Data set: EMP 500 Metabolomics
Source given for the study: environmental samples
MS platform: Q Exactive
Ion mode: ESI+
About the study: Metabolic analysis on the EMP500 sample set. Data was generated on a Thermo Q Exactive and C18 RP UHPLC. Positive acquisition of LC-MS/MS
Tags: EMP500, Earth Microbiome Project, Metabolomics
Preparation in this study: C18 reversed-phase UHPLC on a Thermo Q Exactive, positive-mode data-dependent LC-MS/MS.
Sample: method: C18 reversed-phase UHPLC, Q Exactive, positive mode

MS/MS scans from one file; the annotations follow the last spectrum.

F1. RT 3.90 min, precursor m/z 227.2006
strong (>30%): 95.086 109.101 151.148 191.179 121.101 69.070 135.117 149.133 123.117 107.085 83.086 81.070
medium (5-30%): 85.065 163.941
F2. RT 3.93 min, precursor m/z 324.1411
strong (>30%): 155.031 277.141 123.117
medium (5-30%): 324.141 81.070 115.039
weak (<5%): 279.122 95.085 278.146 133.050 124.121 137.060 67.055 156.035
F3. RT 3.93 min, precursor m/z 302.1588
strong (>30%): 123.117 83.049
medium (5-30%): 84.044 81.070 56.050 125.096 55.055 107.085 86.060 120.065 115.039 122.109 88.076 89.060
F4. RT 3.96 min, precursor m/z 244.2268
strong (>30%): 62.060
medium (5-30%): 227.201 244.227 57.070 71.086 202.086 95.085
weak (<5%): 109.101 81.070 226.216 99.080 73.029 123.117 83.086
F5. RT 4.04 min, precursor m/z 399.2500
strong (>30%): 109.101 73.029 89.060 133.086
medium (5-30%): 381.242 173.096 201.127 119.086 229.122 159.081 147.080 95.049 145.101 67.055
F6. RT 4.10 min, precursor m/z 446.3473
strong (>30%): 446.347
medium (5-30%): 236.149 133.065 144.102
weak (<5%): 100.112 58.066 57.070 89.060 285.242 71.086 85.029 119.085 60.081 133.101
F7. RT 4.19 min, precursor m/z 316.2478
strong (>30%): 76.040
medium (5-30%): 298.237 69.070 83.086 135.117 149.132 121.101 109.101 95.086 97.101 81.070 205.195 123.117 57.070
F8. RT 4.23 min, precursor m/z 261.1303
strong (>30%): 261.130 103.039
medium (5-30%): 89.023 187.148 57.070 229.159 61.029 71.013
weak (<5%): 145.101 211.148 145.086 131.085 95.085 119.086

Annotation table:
F1 (227.2006): Likely formula C14H26O2 ([M+H]+, ion C14H27O2+). (p = 0.95).
Assigned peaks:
- 191.179 = C14H23+ loss of 2 H2O
- 151.148 = C11H19+ loss of C3H8O2
- 149.133 = C11H17+ loss of C3H10O2
- 123.117 = C9H15+
- 121.101 = C9H13+
- 109.101 = C8H13+
- 107.085 = C8H11+
- 95.086 = C7H11+
- 85.065 = C5H9O+
- 83.086 = C6H11+
- 81.070 = C6H9+
- 69.070 = C5H9+
F2 (324.1411): Likely formula C14H23NO6 ([M+Na]+, ion C14H23NNaO6+). (p = 0.97).
Assigned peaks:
- 324.141 = C14H23NNaO6+ (precursor)
- 155.031 = C5H8NaO4+
- 123.117 = C9H15+
- 115.039 = C5H7O3+
- 95.085 = C7H11+
- 81.070 = C6H9+
F3 (302.1588): Ion formula C14H24NO6+; adduct and structure open. (p = 0.96).
Assigned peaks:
- 125.096 = C8H13O+
- 123.117 = C9H15+
- 120.065 = C4H10NO3+
- 115.039 = C5H7O3+
- 107.085 = C8H11+
- 89.060 = C4H9O2+
- 88.076 = C4H10NO+
- 86.060 = C4H8NO+
- 84.044 = C4H6NO+
- 83.049 = C5H7O+
- 81.070 = C6H9+
- 56.050 = C3H6N+
- 55.055 = C4H7+
F4 (244.2268): [M+H]+, C14H29NO2, CCCCCCCCCCCC(=O)NCCO, N-lauroylethanolamine [level 2] In shorthand, NAE 12:0. Chain, branch and double-bond positions are not determined.
Assigned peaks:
- 244.227 = C14H30NO2+ (precursor)
- 227.201 = C14H27O2+ loss of NH3
- 226.216 = C14H28NO+ loss of H2O
- 109.101 = C8H13+
- 95.085 = C7H11+
- 81.070 = C6H9+
- 71.086 = C5H11+
- 62.060 = C2H8NO+
- 57.070 = C4H9+
F5 (399.2500): Ion formula C23H36NaO4+; adduct and structure open. Another ion of the same compound would help confirm this.
Assigned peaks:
- 229.122 = C15H17O2+
- 201.127 = C14H17O+
- 173.096 = C12H13O+
- 159.081 = C11H11O+
- 147.080 = C10H11O+
- 145.101 = C11H13+
- 119.086 = C9H11+
- 109.101 = C8H13+
- 95.049 = C6H7O+
- 73.029 = C3H5O2+
- 67.055 = C5H7+
F6 (446.3473): lyso-DGTS or lyso-DGTA betaine lipid; LDGTS 14:0; C24H47NO6; [M+H]+. The spectrum gives chain length, not branching or attachment site.
Assigned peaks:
- 446.347 = C24H48NO6+ (precursor)
- 285.242 = C17H33O3+
- 236.149 = C10H22NO5+
- 144.102 = C7H14NO2+
- 133.065 = C9H9O+
- 119.085 = C9H11+
- 100.112 = C6H14N+
- 85.029 = C4H5O2+
- 71.086 = C5H11+
- 58.066 = C3H8N+
- 57.070 = C4H9+
F7 (316.2478): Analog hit: 3-hydroxytetradecanoyl glycine | CCCCCCCCCCCC(O)CC(=O)NCC(=O)O | [M+H]+ | delta +14.0157 | +CH2. 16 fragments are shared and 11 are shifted. Likely C17H33NO4, observed as [M+H]+. Reads as one more CH2 (methylated form or homolog).
Assigned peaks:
- 298.237 = C17H32NO3+ loss of H2O
- 205.195 = C15H25+
- 149.132 = C11H17+
- 135.117 = C10H15+
- 123.117 = C9H15+
- 121.101 = C9H13+
- 109.101 = C8H13+
- 97.101 = C7H13+
- 95.086 = C7H11+
- 83.086 = C6H11+
- 81.070 = C6H9+
- 76.040 = C2H6NO2+
- 69.070 = C5H9+
- 57.070 = C4H9+
F8 (261.1303): Ion formula C10H22NaO6+; adduct and structure open. Another ion of the same compound would help confirm this.
Assigned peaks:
- 261.130 = C10H22NaO6+ (precursor)
- 145.086 = C7H13O3+
- 131.085 = C10H11+
- 119.086 = C9H11+
- 103.039 = C4H7O3+
- 95.085 = C7H11+
- 89.023 = C3H5O3+
- 71.013 = C3H3O2+
- 61.029 = C2H5O2+
- 57.070 = C4H9+
